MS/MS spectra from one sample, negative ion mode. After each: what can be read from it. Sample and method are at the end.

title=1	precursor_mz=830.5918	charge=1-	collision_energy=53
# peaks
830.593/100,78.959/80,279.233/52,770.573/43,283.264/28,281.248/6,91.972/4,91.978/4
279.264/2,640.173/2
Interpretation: phosphatidylcholine; PC 18:0_18:2; C44H84NO8P; [M+HCOO]-. Eluted at 503 s.
Annotated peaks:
78.959 = O3P-
279.233 = C18H31O2-
283.264 = C18H35O2-
770.573 = C43H81NO8P- (loss of C2H4O2)
830.593 = C45H85NO10P- (precursor)

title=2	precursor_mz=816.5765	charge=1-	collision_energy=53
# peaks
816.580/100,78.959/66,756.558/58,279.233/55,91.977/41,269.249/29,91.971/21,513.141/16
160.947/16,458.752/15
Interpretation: [M+HCOO]- of PC 17:0_18:2, C43H82NO8P (rule-based lipid annotation). Eluted at 507 s.
Annotated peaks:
78.959 = O3P-
269.249 = C17H33O2-
756.558 = C42H79NO8P- (loss of C2H4O2)
816.580 = C44H83NO10P- (precursor)

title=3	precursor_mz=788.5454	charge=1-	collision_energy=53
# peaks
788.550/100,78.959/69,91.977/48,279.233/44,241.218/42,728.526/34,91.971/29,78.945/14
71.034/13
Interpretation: Level 3: PC 15:0_18:2 | C41H78NO8P | [M+HCOO]-. Eluted at 510 s.
Annotated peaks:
78.959 = O3P-
241.218 = C15H29O2-
728.526 = C40H75NO8P- (loss of C2H4O2)
788.550 = C42H79NO10P- (precursor)

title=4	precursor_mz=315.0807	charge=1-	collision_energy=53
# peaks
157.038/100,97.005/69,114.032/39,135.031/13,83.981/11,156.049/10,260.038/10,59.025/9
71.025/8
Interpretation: The ion is C8H11N8O6-. Confidence 0.92. Eluted at 519 s.
Annotated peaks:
71.025 = C2H3N2O-
97.005 = C3HN2O2-
157.038 = C4H5N4O3-

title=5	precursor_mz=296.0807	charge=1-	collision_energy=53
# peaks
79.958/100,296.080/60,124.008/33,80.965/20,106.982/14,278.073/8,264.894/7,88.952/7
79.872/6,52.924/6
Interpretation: Ion C10H18NO7S-, likely [M-H]- of C10H19NO7S; structure open. Confidence 0.98. Eluted at 520 s.
Annotated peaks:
80.965 = HO3S-
106.982 = C2H3O3S-
124.008 = C2H6NO3S-
296.080 = C10H18NO7S- (precursor)

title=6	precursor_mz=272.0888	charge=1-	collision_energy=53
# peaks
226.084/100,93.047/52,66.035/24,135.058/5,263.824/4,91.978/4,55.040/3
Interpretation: The ion is C10H14N3O6-. Class: Pyrimidine nucleosides. Confidence 0.99. Eluted at 522 s.
Annotated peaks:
66.035 = C4H4N-
93.047 = C5H5N2-
135.058 = C7H7N2O-
226.084 = C9H12N3O4- (loss of CH2O2)

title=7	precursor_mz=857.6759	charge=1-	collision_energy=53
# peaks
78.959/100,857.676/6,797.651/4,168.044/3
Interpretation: [M+HCOO]- of SM 42:2;O2, C47H93N2O6P. Confidence 0.97. Eluted at 529 s.
Annotated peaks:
78.959 = O3P-
857.676 = C48H94N2O8P- (precursor)

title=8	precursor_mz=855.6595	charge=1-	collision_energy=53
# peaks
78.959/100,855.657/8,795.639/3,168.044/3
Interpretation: [M+HCOO]- of SM 42:3;O2, C47H91N2O6P. Confidence 0.94. Eluted at 532 s.
Annotated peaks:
78.959 = O3P-
855.657 = C48H92N2O8P- (precursor)

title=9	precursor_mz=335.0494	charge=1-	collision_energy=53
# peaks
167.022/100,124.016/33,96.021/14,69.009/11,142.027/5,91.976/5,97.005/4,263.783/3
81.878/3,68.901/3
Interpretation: The ion is C10H7N8O6-. Confidence 0.95. Eluted at 536 s.
Annotated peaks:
69.009 = C2HN2O-
96.021 = C3H2N3O-
97.005 = C3HN2O2-
124.016 = C4H2N3O2-
142.027 = C4H4N3O3-
167.022 = C5H3N4O3-

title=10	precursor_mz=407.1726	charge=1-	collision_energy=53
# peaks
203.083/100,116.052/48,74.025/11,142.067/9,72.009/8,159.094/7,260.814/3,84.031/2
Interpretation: The ion is C22H23N4O4-. Class: Carboxylic acids and derivatives. Confidence 0.99. Eluted at 539 s.
Annotated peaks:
72.009 = C2H2NO2-
74.025 = C2H4NO2-
142.067 = C10H8N-
159.094 = C10H11N2-
203.083 = C11H11N2O2-

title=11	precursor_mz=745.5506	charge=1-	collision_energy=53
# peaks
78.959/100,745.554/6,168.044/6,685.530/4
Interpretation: Ion C40H78N2O8P-, likely [M+HCOO]- of C39H77N2O6P; structure open. Class: Sphingolipids. Confidence 0.97. Eluted at 542 s.
Annotated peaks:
78.959 = O3P-
168.044 = C4H11NO4P-
685.530 = C38H74N2O6P- (loss of C2H4O2)
745.554 = C40H78N2O8P- (precursor)

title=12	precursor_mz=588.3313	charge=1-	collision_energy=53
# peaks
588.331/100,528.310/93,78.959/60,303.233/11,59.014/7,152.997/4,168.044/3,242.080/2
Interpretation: lysophosphatidylcholine; LPC 20:4; C28H50NO7P; [M+HCOO]-. Eluted at 542 s.
Annotated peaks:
59.014 = C2H3O2-
78.959 = O3P-
152.997 = C3H6O5P-
528.310 = C27H47NO7P- (loss of C2H4O2)
588.331 = C29H51NO9P- (precursor)

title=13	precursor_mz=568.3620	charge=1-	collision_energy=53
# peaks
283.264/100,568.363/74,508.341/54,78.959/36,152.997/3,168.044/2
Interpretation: Lipid: LPC 18:0 (C26H54NO7P, [M+HCOO]-). Eluted at 542 s.
Annotated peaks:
78.959 = O3P-
283.264 = C18H35O2-
508.341 = C25H51NO7P- (loss of C2H4O2)
568.363 = C27H55NO9P- (precursor)

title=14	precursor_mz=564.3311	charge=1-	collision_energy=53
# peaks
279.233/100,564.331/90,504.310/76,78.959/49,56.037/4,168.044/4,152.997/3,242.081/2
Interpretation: LPC 18:2, C26H50NO7P, [M+HCOO]-; lysophosphatidylcholine by its class-specific fragments. Eluted at 545 s.
Annotated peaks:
78.959 = O3P-
279.233 = C18H31O2-
504.310 = C25H47NO7P- (loss of C2H4O2)
564.331 = C27H51NO9P- (precursor)

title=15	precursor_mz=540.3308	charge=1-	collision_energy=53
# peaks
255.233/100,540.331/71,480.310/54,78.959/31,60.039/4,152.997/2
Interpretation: [M+HCOO]- of LPC 16:0, C24H50NO7P (rule-based lipid annotation). Eluted at 546 s.
Annotated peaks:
78.959 = O3P-
255.233 = C16H31O2-
480.310 = C23H47NO7P- (loss of C2H4O2)
540.331 = C25H51NO9P- (precursor)

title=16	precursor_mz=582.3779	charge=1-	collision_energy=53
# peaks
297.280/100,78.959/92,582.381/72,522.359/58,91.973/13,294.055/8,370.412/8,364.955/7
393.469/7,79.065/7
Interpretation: Lipid: LPC 19:0 (C27H56NO7P, [M+HCOO]-). Eluted at 549 s.
Annotated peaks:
78.959 = O3P-
297.280 = C19H37O2-
522.359 = C26H53NO7P- (loss of C2H4O2)
582.381 = C28H57NO9P- (precursor)

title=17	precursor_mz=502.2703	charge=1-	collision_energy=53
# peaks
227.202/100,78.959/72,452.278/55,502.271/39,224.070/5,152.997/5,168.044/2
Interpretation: [M+Cl]- of LPC 14:0, C22H46NO7P. Confidence 0.93. Eluted at 562 s.
Annotated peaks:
227.202 = C14H27O2-
502.271 = C22H46ClNO7P- (precursor)

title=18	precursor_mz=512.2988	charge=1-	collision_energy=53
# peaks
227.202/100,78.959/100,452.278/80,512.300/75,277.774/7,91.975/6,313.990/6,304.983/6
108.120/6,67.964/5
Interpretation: Level 3: LPC 14:0 | C22H46NO7P | [M+HCOO]-. Eluted at 562 s.
Annotated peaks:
78.959 = O3P-
227.202 = C14H27O2-
452.278 = C21H43NO7P- (loss of C2H4O2)
512.300 = C23H47NO9P- (precursor)

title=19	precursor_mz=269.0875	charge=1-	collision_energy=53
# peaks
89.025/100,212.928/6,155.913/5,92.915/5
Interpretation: The ion is C9H17O9-. Confidence 0.93. Eluted at 607 s.
Annotated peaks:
89.025 = C3H5O3-

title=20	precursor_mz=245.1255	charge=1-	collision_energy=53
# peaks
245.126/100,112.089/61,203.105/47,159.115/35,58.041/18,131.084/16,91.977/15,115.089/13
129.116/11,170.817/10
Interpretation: Ion C9H17N4O4-, likely [M-H]- of C9H18N4O4; structure open. Class: Carboxylic acids and derivatives. Confidence 0.93. Eluted at 656 s.
Annotated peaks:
115.089 = C5H11N2O-
129.116 = C5H13N4-
131.084 = C5H11N2O2-
159.115 = C7H15N2O2- (loss of C2H2N2O2)
203.105 = C8H15N2O4- (loss of CH2N2)
245.126 = C9H17N4O4- (precursor)
Structure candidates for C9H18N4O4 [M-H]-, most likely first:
25% Octopine, CC(NC(CCCNC(=N)N)C(=O)O)C(=O)O
14% CC(O)C(=O)NC(CCCNC(=N)N)C(=O)O (in silico)
7% 5-carbamimidamido-2-(2-carboxyethylamino)pentanoic acid, N=C(N)NCCCC(NCCC(=O)O)C(=O)O
54% none of these

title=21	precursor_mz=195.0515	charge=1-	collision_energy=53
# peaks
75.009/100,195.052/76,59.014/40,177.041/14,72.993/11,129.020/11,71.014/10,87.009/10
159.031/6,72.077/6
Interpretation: The ion is C6H11O7-. Confidence 0.92. Eluted at 673 s.
Annotated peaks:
59.014 = C2H3O2-
71.014 = C3H3O2-
72.993 = C2HO3-
75.009 = C2H3O3-
87.009 = C3H3O3-
129.020 = C5H5O4- (loss of CH6O3)
159.031 = C6H7O5- (loss of 2 H2O)
177.041 = C6H9O6- (loss of H2O)
195.052 = C6H11O7- (precursor)

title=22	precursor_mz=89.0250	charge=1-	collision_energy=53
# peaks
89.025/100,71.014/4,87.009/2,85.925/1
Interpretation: Ion C3H5O3-, likely [M-H]- of C3H6O3; structure open. Confidence 0.90. Eluted at 721 s.
Annotated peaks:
71.014 = C3H3O2- (loss of H2O)
89.025 = C3H5O3- (precursor)

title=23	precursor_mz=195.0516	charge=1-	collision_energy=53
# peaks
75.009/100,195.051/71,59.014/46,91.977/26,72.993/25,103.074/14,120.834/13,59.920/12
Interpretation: The ion is C6H11O7-. Class: Organooxygen compounds. Confidence 0.92. Eluted at 725 s.
Annotated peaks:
59.014 = C2H3O2-
72.993 = C2HO3-
75.009 = C2H3O3-
195.051 = C6H11O7- (precursor)

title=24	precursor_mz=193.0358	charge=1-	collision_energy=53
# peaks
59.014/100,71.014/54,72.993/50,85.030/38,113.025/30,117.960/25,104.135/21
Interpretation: The ion is C6H9O7-. Class: Organooxygen compounds. Confidence 1.00. Eluted at 728 s.
Annotated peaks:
59.014 = C2H3O2-
71.014 = C3H3O2-
72.993 = C2HO3-
85.030 = C4H5O2-
113.025 = C5H5O3- (loss of CH4O4)

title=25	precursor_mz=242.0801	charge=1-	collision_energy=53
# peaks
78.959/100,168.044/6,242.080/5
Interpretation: Ion C7H17NO6P-, likely [M-H]- of C7H18NO6P; structure open. Class: Organic phosphoric acids and derivatives. Confidence 1.00. Eluted at 831 s.
Annotated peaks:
78.959 = O3P-
168.044 = C4H11NO4P- (loss of C3H6O2)
242.080 = C7H17NO6P- (precursor)
Structure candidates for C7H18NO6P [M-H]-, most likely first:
30% CN(C)CCOP(=O)(O)OCC(O)CO
70% none of these

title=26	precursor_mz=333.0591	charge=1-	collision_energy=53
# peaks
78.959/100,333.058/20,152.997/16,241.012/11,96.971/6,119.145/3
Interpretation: Ion C9H18O11P-, likely [M-H]- of C9H19O11P; structure open. Confidence 1.00. Eluted at 831 s.
Annotated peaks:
78.959 = O3P-
96.971 = H2O4P-
152.997 = C3H6O5P-
241.012 = C6H10O8P- (loss of C3H8O3)
333.058 = C9H18O11P- (precursor)
Structure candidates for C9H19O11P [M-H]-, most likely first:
38% Glycerylphosphoinositol, O=P(O)(OCC(O)CO)OC1C(O)C(O)C(O)C(O)C1O
5% O=P(O)(OCC(O)CO)OC1OC(CO)C(O)C(O)C1O
3% O=P(O)(OC(CO)CO)OC1C(O)C(O)C(O)C(O)C1O (in silico)
54% none of these

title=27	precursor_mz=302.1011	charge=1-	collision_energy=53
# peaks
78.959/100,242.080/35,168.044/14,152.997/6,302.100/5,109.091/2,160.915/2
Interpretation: The ion is C9H21NO8P-. Class: Organic phosphoric acids and derivatives. Confidence 1.00. Eluted at 850 s.
Annotated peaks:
78.959 = O3P-
152.997 = C3H6O5P-
168.044 = C4H11NO4P-
242.080 = C7H17NO6P- (loss of C2H4O2)
302.100 = C9H21NO8P- (precursor)

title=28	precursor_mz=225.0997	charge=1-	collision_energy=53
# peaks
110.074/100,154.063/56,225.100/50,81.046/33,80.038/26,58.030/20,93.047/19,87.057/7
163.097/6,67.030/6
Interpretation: Ion C9H13N4O3-, likely [M-H]- of C9H14N4O3; structure open. Class: Carboxylic acids and derivatives. Confidence 0.95. Eluted at 1011 s.
Annotated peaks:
58.030 = C2H4NO-
67.030 = C3H3N2-
80.038 = C4H4N2-•
81.046 = C4H5N2-
87.057 = C3H7N2O-
93.047 = C5H5N2-
154.063 = C6H8N3O2- (loss of C3H5NO)
225.100 = C9H13N4O3- (precursor)
Structure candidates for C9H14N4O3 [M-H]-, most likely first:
42% Alanylhistidine, CC(N)C(=O)NC(Cc1cnc[nH]1)C(=O)O
34% Carnosine, NCCC(=O)NC(Cc1cnc[nH]1)C(=O)O
24% none of these

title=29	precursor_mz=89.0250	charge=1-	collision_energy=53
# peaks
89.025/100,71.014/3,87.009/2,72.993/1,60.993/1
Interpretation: Ion C3H5O3-, likely [M-H]- of C3H6O3; structure open. Confidence 0.90. Eluted at 1021 s.
Annotated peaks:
60.993 = CHO3- (loss of C2H4)
71.014 = C3H3O2- (loss of H2O)
72.993 = C2HO3- (loss of CH4)
89.025 = C3H5O3- (precursor)
Structure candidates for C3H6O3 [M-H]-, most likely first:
7% Lactic acid, CC(O)C(=O)O
7% Dihydroxyacetone, O=C(CO)CO
5% Glyceraldehyde, O=CC(O)CO
4% 3,3-dihydroxypropanal, O=CCC(O)O
4% prop-2-ene-1,1,2-triol, C=C(O)C(O)O
73% none of these

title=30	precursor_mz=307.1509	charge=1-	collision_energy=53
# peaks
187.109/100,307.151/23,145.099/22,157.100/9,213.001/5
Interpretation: Ion C12H23N2O7-, likely [M-H]- of C12H24N2O7; structure open. Confidence 0.97. Eluted at 1087 s.
Annotated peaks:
145.099 = C6H13N2O2-
157.100 = C7H13N2O2-
187.109 = C8H15N2O3-
307.151 = C12H23N2O7- (precursor)
Structure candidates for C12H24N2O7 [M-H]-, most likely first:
16% NC(CCCCNC1OC(CO)C(O)C(O)C1O)C(=O)O
12% fructosyl-lysine, NC(CCCCNCC(=O)C(O)C(O)C(O)CO)C(=O)O
7% NC(CCCCNC(C=O)C(O)C(O)C(O)CO)C(=O)O
65% none of these

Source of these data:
Organism: Rattus norvegicus
Acquired on: Thermo Q Exactive Orbitrap
Time: 3 weeks treatment
Health: control (group housed)
Material: serum
Dose: 15 mg/kg/day
Treatment: fluoxetine
Sample: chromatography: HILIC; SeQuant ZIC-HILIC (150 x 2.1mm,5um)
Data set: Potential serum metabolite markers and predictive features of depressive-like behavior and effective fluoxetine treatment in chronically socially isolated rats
